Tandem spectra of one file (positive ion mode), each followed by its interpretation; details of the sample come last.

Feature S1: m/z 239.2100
(98.096,5)[C6H12N+ (C8H15NO lost)] (116.968,4) (124.112,7)[C8H14N+ (C6H13NO lost)] (125.096,4)[C8H13O+ (C6H14N2 lost)] (126.128,4)[C8H16N+ (C6H11NO lost)] (127.131,3) (138.127,6)[C9H16N+ (C5H11NO lost)] (139.111,5)[C9H15O+ (C5H12N2 lost)] (139.123,3)[C8H15N2+ (C6H12O lost)] (164.143,6)[C11H18N+ (C3H9NO lost)] (178.159,3)[C12H20N+ (C2H7NO lost)] (182.153,35)[C11H20NO+ (C3H7N lost)] (196.039,3) (196.169,10)[C12H22NO+ (C2H5N lost)] (197.040,6) (221.201,9)[C14H25N2+ (H2O lost)] (222.185,14)[C14H24NO+ (NH3 lost)] (239.211,100)[C14H27N2O+ precursor]
Result: Ion formula C14H27N2O+; adduct and structure open. Estimated probability 0.95. Retention time: 79.1 min.

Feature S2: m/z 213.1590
(96.081,7)[C6H10N+ (C5H11NO2 lost)] (98.096,46)[C6H12N+ (C5H9NO2 lost)] (100.112,3) (112.112,37)[C7H14N+ (C4H7NO2 lost)] (113.107,7)[C6H13N2+ (C5H8O2 lost)] (138.127,19)[C9H16N+ (C2H5NO2 lost)] (153.138,100)[C9H17N2+ (C2H4O2 lost)] (213.159,63)[C11H21N2O2+ precursor]
Result: C11H21N2O2+; most likely C11H20N2O2 as [M+H]+. No structure assigned. Estimated probability 0.90. Retention time: 79.2 min.

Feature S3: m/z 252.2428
(98.096,4) (138.127,6)[C9H16N+ (C6H14N2 lost)] (140.143,100)[C9H18N+ (C6H12N2 lost)] (153.138,51)[C9H17N2+ (C6H13N lost)] (155.154,4)[C9H19N2+ (C6H11N lost)] (180.174,15)[C12H22N+ (C3H8N2 lost)] (195.185,15)[C12H23N2+ (C3H7N lost)] (252.243,22)[C15H30N3+ precursor]
Result: C15H30N3+; most likely C15H29N3 as [M+H]+. No structure assigned. Estimated probability 0.98. Retention time: 79.4 min.

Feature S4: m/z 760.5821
(184.108,100) (184.948,6)[C2H2O8P+] (281.087,6) (282.185,3) (429.265,3) (431.273,4)[C19H44O8P+] (503.238,4) (504.321,5) (505.239,10) (524.940,9) (675.592,6) (742.071,6) (742.966,11) (743.780,6)
Result: Ion formula C42H83NO8P+; adduct and structure open. Estimated probability 0.93. Retention time: 79.4 min.

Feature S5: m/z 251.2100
(98.096,30)[C6H12N+ (C9H15NO lost)] (124.112,4)[C8H14N+ (C7H13NO lost)] (136.112,4)[C9H14N+ (C6H13NO lost)] (138.127,6)[C9H16N+ (C6H11NO lost)] (139.123,6)[C8H15N2+ (C7H12O lost)] (152.107,8)[C9H14NO+ (C6H13N lost)] (153.138,5)[C9H17N2+ (C6H10O lost)] (154.122,18)[C9H16NO+ (C6H11N lost)] (169.133,3)[C9H17N2O+ (C6H10 lost)] (180.138,4)[C11H18NO+ (C4H9N lost)] (191.153,8)[C12H19N2+ (C3H8O lost)] (193.169,8)[C12H21N2+ (C3H6O lost)] (194.117,3) (194.153,17)[C12H20NO+ (C3H7N lost)] (194.173,3) (233.203,4) (241.987,6) (251.212,100)[C15H27N2O+ precursor]
Result: Formula only (level 4): C15H26N2O, [M+H]+. Retention time: 79.5 min.

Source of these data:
Source: Homo sapiens
Mass spectrometer: LTQ Orbitrap Velos
Preparation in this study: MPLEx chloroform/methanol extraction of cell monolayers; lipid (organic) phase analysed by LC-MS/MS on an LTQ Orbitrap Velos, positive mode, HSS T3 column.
Treatment: icMERS-CoV infection
Material: primary human airway epithelial cells
Time: 12 h
Method: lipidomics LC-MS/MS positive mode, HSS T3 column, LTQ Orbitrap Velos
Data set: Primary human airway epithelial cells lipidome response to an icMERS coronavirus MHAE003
